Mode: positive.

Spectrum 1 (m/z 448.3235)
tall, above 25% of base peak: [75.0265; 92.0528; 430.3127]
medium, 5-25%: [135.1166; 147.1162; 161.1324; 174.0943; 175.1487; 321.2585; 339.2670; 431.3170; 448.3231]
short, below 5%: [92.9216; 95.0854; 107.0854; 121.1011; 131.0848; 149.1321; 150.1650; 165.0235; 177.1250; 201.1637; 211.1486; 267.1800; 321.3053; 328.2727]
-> Fragments: 430.3127 C27H44NOS+, 321.2585 C24H33+, 174.0943 C8H16NOS+, 135.1166 C10H15+, 92.0528 C3H10NS+, 75.0265 C3H7S+. Best ion formula, uncertain: C27H46NO2S+. RT = 318 s

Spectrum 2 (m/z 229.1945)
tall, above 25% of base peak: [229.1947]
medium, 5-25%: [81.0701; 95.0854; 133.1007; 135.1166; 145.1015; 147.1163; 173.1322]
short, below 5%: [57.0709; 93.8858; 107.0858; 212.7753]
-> Fragment formulas: 173.1322 C13H17+, 147.1163 C11H15+, 133.1007 C10H13+, 95.0854 C7H11+. Ion formula C17H25+; adduct and structure open. RT = 320 s

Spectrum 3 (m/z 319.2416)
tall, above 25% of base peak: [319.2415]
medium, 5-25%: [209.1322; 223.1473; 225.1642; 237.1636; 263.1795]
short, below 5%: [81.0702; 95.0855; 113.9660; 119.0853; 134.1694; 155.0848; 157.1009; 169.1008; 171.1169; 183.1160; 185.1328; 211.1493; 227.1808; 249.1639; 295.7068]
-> Main product ions: 263.1795 C20H23+, 223.1473 C17H19+, 209.1322 C16H17+. Ion formula C24H31+; adduct and structure open. RT = 325 s

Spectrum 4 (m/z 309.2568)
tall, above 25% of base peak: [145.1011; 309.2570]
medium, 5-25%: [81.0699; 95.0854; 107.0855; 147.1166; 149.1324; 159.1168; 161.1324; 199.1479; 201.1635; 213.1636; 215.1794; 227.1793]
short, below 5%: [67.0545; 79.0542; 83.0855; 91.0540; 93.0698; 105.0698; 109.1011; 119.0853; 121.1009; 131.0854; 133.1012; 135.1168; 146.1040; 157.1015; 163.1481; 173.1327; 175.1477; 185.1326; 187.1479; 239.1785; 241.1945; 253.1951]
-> Ion formula C23H33+; adduct and structure open. May be an in-source fragment. RT = 325 s

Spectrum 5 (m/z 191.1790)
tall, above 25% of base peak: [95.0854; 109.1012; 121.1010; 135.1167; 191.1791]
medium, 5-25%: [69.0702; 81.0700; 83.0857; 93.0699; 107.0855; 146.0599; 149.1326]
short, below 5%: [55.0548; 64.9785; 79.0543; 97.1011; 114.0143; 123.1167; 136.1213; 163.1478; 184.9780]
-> Main product ions: 135.1167 C10H15+, 121.1010 C9H13+. Ion formula C14H23+; adduct and structure open. RT = 336 s

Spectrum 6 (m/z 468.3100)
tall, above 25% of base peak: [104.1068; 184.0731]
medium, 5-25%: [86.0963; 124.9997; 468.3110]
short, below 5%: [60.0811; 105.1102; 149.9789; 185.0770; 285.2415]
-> Fragments: 285.2415 C17H33O3+, 184.0731 C5H15NO4P+, 124.9997 C2H6O4P+, 104.1068 C5H14NO+, 86.0963 C5H12N+, 60.0811 C3H10N+. [M+H]+ of LPC 14:0, C22H46NO7P (rule-based lipid annotation). RT = 338 s

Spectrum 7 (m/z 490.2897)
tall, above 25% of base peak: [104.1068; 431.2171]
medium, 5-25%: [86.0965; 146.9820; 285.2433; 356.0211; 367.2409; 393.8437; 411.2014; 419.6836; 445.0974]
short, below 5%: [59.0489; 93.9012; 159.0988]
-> Neutral losses: C3H9N (trimethylamine) to 431.2171. Marker ions: 104.1068 choline. [M+Na]+ of LPC 14:0, C22H46NO7P; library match, given at the level the spectrum supports. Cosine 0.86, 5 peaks. RT = 338 s

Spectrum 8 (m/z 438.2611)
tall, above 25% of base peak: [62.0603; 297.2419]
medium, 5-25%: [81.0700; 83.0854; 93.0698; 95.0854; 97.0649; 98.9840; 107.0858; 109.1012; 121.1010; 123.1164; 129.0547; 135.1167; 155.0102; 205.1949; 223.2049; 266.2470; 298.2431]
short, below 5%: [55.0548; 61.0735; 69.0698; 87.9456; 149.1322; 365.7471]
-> [M+H]+ of LPE 15:1, C20H40NO7P (rule-based lipid annotation). RT = 339 s

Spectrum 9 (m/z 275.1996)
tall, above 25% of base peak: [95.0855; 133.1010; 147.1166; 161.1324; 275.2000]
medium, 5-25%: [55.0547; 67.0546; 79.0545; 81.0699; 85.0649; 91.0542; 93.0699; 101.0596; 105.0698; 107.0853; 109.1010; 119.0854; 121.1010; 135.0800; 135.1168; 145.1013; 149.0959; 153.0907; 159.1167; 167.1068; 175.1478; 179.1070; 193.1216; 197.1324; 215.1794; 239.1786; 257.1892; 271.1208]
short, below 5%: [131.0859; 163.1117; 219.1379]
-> Assigned ions: 161.1324 C12H17+, 147.1166 C11H15+, 133.1010 C10H13+, 107.0853 C8H11+, 95.0855 C7H11+, 81.0699 C6H9+. Ion formula C18H27O2+; adduct and structure open. Class: Fatty Acyls. RT = 343 s

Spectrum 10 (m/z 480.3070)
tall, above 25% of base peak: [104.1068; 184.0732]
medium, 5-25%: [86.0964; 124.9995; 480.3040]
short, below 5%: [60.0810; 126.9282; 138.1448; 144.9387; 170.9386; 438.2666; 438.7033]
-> Fragments: 184.0732 C5H15NO4P+, 124.9995 C2H6O4P+, 104.1068 C5H14NO+, 86.0964 C5H12N+. Fragments are those of a lysophosphatidylcholine. Mass fits LPC 15:1, C23H46NO7P, as [M+H]+. The chain is known only by its carbons and double bonds. RT = 344 s

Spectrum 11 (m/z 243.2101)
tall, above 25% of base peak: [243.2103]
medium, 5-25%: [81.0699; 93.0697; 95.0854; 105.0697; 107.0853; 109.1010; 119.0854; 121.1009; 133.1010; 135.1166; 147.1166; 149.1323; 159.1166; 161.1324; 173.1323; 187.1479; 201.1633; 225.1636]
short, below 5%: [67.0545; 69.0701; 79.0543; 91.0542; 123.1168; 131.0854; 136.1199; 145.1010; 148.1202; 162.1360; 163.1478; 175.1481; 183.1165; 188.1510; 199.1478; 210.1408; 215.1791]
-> Peaks explained: 147.1166 C11H15+, 95.0854 C7H11+. Ion formula C18H27+; adduct and structure open. RT = 344 s

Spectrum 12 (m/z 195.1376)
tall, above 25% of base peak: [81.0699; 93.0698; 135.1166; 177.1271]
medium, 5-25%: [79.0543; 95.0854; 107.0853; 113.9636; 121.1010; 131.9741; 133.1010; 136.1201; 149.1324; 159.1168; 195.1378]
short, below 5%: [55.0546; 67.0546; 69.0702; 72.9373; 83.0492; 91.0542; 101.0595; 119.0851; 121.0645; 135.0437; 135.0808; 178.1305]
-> Fragment formulas: 177.1271 C12H17O+, 135.1166 C10H15+, 107.0853 C8H11+, 95.0854 C7H11+, 93.0698 C7H9+, 81.0699 C6H9+. Ion formula C12H19O2+; adduct and structure open. Class: Lactones. RT = 344 s

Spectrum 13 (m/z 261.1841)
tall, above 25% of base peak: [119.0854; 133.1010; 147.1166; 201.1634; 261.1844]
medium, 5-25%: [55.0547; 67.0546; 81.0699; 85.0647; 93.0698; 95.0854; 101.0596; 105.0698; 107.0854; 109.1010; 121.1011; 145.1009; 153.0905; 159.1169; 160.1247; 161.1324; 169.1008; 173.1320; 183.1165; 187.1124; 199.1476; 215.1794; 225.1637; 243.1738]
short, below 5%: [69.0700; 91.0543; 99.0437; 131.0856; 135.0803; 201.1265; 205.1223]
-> Main product ions: 201.1634 C15H21+, 147.1166 C11H15+, 133.1010 C10H13+, 119.0854 C9H11+. Ion formula C17H25O2+; adduct and structure open. May be an in-source fragment. RT = 344 s

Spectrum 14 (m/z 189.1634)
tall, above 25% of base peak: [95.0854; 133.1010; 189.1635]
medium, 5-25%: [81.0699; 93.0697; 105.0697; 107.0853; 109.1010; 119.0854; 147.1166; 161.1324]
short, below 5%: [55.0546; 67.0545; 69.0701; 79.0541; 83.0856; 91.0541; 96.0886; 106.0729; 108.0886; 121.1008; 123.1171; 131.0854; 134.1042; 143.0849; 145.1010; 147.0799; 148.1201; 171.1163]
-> Fragments: 133.1010 C10H13+, 95.0854 C7H11+, 81.0699 C6H9+. Ion formula C14H21+; adduct and structure open. RT = 345 s

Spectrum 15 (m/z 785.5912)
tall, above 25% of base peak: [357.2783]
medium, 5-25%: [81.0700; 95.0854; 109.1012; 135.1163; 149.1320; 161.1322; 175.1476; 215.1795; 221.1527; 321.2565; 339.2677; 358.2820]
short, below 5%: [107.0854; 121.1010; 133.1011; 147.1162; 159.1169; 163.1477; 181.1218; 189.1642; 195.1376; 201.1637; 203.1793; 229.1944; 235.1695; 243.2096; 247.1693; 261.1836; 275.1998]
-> Peaks explained: 357.2783 C24H37O2+, 339.2677 C24H35O+. Ion formula C48H81O8+; adduct and structure open. RT = 345 s.
Possible structures for C24H40O4 [2M+H]+ (probability): 0.30 Deoxycholic acid, CC(CCC(=O)O)C1CCC2C3CCC4CC(O)CCC4(C)C3CC(O)C12C; 0.13 ChenoDeoxyCholic acid, CC(CCC(=O)O)C1CCC2C3C(O)CC4CC(O)CCC4(C)C3CCC12C; 0.05 Hyodeoxycholic acid, CC(CCC(=O)O)C1CCC2C3CC(O)C4CC(O)CCC4(C)C3CCC12C; 0.04 CC(CCC(=O)O)C1CCC2C3CCC4CC(O)CCC4(C)C3C(O)CC12C; 0.03 1beta,3alpha-Dihydroxy-5beta-cholan-24-oic Acid, CC(CCC(=O)O)C1CCC2C3CCC4CC(O)CC(O)C4(C)C3CCC12C; 0.45 something else

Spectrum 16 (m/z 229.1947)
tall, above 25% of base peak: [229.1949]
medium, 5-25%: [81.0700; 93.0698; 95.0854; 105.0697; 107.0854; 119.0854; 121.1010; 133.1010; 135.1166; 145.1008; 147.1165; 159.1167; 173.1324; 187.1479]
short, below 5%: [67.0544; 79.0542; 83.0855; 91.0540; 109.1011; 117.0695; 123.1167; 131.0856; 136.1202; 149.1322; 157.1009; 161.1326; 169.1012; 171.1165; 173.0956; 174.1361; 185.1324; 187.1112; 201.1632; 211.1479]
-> Assigned ions: 173.1324 C13H17+, 147.1165 C11H15+, 135.1166 C10H15+, 133.1010 C10H13+. Ion formula C17H25+; adduct and structure open. RT = 346 s

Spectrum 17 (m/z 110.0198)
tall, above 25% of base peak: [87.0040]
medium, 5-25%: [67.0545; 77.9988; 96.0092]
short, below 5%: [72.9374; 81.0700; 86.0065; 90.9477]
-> Not annotated. RT = 348 s

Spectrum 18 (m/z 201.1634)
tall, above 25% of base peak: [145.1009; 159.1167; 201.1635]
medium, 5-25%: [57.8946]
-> Fragment formulas: 159.1167 C12H15+, 145.1009 C11H13+. Ion formula C15H21+; adduct and structure open. RT = 349 s

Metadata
Sample origin: Rattus
Instrument: Q Exactive
Preparation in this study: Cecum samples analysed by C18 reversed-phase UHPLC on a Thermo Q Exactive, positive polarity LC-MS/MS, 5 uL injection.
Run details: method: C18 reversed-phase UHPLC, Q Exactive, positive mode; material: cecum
Dataset: SEED - Rat Cecum
Tags: SEED, CMI, rat, cecum
